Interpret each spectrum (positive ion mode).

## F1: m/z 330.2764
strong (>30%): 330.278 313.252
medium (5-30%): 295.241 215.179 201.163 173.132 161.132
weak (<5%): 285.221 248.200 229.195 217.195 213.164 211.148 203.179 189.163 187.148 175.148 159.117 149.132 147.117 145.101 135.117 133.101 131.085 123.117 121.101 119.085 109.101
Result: Composition C22H36NO+; not identified further. (p = 0.99). Elutes at 22.5 min.
Annotated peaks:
- 330.278: C22H36NO+ precursor
- 313.252: C22H33O+
- 295.241: C22H31+
- 285.221: C20H29O+
- 248.200: C16H26NO+
- 229.195: C17H25+
- 217.195: C16H25+
- 215.179: C16H23+
- 213.164: C16H21+
- 203.179: C15H23+
- 201.163: C15H21+
- 189.163: C14H21+
- 187.148: C14H19+
- 175.148: C13H19+
- 173.132: C13H17+
- 161.132: C12H17+
- 159.117: C12H15+
- 149.132: C11H17+
- 147.117: C11H15+
- 145.101: C11H13+
- 135.117: C10H15+
- 133.101: C10H13+
- 131.085: C10H11+
- 123.117: C9H15+
- 121.101: C9H13+
- 119.085: C9H11+
- 109.101: C8H13+

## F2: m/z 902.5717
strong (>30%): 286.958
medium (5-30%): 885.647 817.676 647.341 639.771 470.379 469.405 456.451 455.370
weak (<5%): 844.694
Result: Composition C47H85NO13P+; not identified further. Likely class: Glycerophospholipids. This ion alone may not settle the call. (p = 0.90). Elutes at 44.9 min.
Annotated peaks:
- 470.379: C34H48N+

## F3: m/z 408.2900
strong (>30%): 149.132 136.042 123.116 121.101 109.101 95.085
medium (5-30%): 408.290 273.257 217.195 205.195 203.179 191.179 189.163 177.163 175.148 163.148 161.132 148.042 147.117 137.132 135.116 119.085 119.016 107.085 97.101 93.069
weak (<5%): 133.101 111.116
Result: Likely formula C24H41NO2S ([M+H]+, ion C24H42NO2S+). Likely class: Prenol lipids. (p = 0.95). Elutes at 28.1 min.
Candidates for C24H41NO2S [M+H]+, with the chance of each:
- COC(=O)C(N)CSCC=C(C)CCC=C(C)CCC=C(C)CCC=C(C)C (33%)
- COC(=O)C(CS)NCC=C(C)CCC=C(C)CCC=C(C)CCC=C(C)C (5%)
- COC(=O)C(N)CSC(C=C(C)CCC=C(C)C)CC=C(C)CCC=C(C)C (3%)
- other (59%)
Annotated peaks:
- 408.290: C24H42NO2S+ precursor
- 273.257: C20H33+
- 217.195: C16H25+
- 205.195: C15H25+
- 203.179: C15H23+
- 191.179: C14H23+
- 189.163: C14H21+
- 177.163: C13H21+
- 175.148: C13H19+
- 163.148: C12H19+
- 161.132: C12H17+
- 149.132: C11H17+
- 148.042: C5H10NO2S+
- 147.117: C11H15+
- 137.132: C10H17+
- 136.042: C4H10NO2S+
- 135.116: C10H15+
- 133.101: C10H13+
- 123.116: C9H15+
- 121.101: C9H13+
- 119.085: C9H11+
- 119.016: C4H7O2S+
- 111.116: C8H15+
- 109.101: C8H13+
- 107.085: C8H11+
- 97.101: C7H13+
- 95.085: C7H11+
- 93.069: C7H9+

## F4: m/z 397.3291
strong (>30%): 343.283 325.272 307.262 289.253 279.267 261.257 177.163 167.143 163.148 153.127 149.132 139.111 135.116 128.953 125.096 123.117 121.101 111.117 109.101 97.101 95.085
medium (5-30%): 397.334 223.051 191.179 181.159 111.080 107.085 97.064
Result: Ion formula probably C24H45O4+. (p = 0.78). Elutes at 39.3 min.
Annotated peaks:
- 397.334: C24H45O4+ precursor
- 343.283: C20H39O4+
- 325.272: C20H37O3+
- 307.262: C20H35O2+
- 279.267: C19H35O+
- 261.257: C19H33+
- 191.179: C14H23+
- 181.159: C12H21O+
- 177.163: C13H21+
- 167.143: C11H19O+
- 163.148: C12H19+
- 153.127: C10H17O+
- 149.132: C11H17+
- 139.111: C9H15O+
- 135.116: C10H15+
- 125.096: C8H13O+
- 123.117: C9H15+
- 121.101: C9H13+
- 111.117: C8H15+
- 111.080: C7H11O+
- 109.101: C8H13+
- 107.085: C8H11+
- 97.101: C7H13+
- 97.064: C6H9O+
- 95.085: C7H11+

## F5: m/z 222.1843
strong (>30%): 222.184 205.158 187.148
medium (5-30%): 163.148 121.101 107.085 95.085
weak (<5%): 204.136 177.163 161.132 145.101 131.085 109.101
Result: Composition C14H24NO+; not identified further. (p = 0.99). Elutes at 18.9 min.
Annotated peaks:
- 222.184: C14H24NO+ precursor
- 205.158: C14H21O+
- 187.148: C14H19+
- 177.163: C13H21+
- 163.148: C12H19+
- 161.132: C12H17+
- 145.101: C11H13+
- 121.101: C9H13+
- 109.101: C8H13+
- 107.085: C8H11+
- 95.085: C7H11+

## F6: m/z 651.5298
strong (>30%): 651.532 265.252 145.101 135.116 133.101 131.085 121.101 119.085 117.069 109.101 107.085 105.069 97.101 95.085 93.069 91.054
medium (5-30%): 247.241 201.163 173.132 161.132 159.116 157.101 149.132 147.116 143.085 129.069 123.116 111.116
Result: Composition C43H71O4+; not identified further. Likely class: Glycerolipids. (p = 0.90). Elutes at 54.6 min.
Annotated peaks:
- 651.532: C43H71O4+ precursor
- 265.252: C18H33O+
- 247.241: C18H31+
- 201.163: C15H21+
- 173.132: C13H17+
- 161.132: C12H17+
- 159.116: C12H15+
- 157.101: C12H13+
- 149.132: C11H17+
- 147.116: C11H15+
- 145.101: C11H13+
- 143.085: C11H11+
- 135.116: C10H15+
- 133.101: C10H13+
- 131.085: C10H11+
- 129.069: C10H9+
- 123.116: C9H15+
- 121.101: C9H13+
- 119.085: C9H11+
- 117.069: C9H9+
- 111.116: C8H15+
- 109.101: C8H13+
- 107.085: C8H11+
- 105.069: C8H9+
- 97.101: C7H13+
- 95.085: C7H11+
- 93.069: C7H9+
- 91.054: C7H7+

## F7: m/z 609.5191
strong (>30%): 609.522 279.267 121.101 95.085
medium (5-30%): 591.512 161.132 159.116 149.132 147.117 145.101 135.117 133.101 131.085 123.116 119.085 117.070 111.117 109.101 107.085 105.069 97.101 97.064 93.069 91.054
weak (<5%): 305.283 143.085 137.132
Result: Level 4: C41H68O3 | [M+H]+. Elutes at 55.8 min.
Annotated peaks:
- 609.522: C41H69O3+ precursor
- 591.512: C41H67O2+
- 305.283: C21H37O+
- 279.267: C19H35O+
- 161.132: C12H17+
- 159.116: C12H15+
- 149.132: C11H17+
- 147.117: C11H15+
- 145.101: C11H13+
- 143.085: C11H11+
- 137.132: C10H17+
- 135.117: C10H15+
- 133.101: C10H13+
- 131.085: C10H11+
- 123.116: C9H15+
- 121.101: C9H13+
- 119.085: C9H11+
- 117.070: C9H9+
- 111.117: C8H15+
- 109.101: C8H13+
- 107.085: C8H11+
- 105.069: C8H9+
- 97.101: C7H13+
- 97.064: C6H9O+
- 95.085: C7H11+
- 93.069: C7H9+
- 91.054: C7H7+

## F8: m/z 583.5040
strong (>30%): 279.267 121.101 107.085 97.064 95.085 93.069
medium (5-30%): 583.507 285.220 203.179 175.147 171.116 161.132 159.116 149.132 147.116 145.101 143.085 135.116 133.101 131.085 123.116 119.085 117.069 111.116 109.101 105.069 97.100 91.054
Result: Ion formula probably C39H67O3+. (p = 0.51). Elutes at 55.5 min.
Annotated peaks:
- 583.507: C39H67O3+ precursor
- 285.220: C20H29O+
- 279.267: C19H35O+
- 203.179: C15H23+
- 175.147: C13H19+
- 171.116: C13H15+
- 161.132: C12H17+
- 159.116: C12H15+
- 149.132: C11H17+
- 147.116: C11H15+
- 145.101: C11H13+
- 143.085: C11H11+
- 135.116: C10H15+
- 133.101: C10H13+
- 131.085: C10H11+
- 123.116: C9H15+
- 121.101: C9H13+
- 119.085: C9H11+
- 117.069: C9H9+
- 111.116: C8H15+
- 109.101: C8H13+
- 107.085: C8H11+
- 105.069: C8H9+
- 97.100: C7H13+
- 97.064: C6H9O+
- 95.085: C7H11+
- 93.069: C7H9+
- 91.054: C7H7+

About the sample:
Organism or sample type: Homo sapiens
Instrument: LTQ Orbitrap Velos
Study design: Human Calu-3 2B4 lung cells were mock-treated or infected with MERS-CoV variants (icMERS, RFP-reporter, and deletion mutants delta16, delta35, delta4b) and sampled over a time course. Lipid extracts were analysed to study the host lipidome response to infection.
Run details: treatment: mock infection; material: Calu-3 2B4 cells; method: lipidomics, positive mode; time: 7 hours
Project: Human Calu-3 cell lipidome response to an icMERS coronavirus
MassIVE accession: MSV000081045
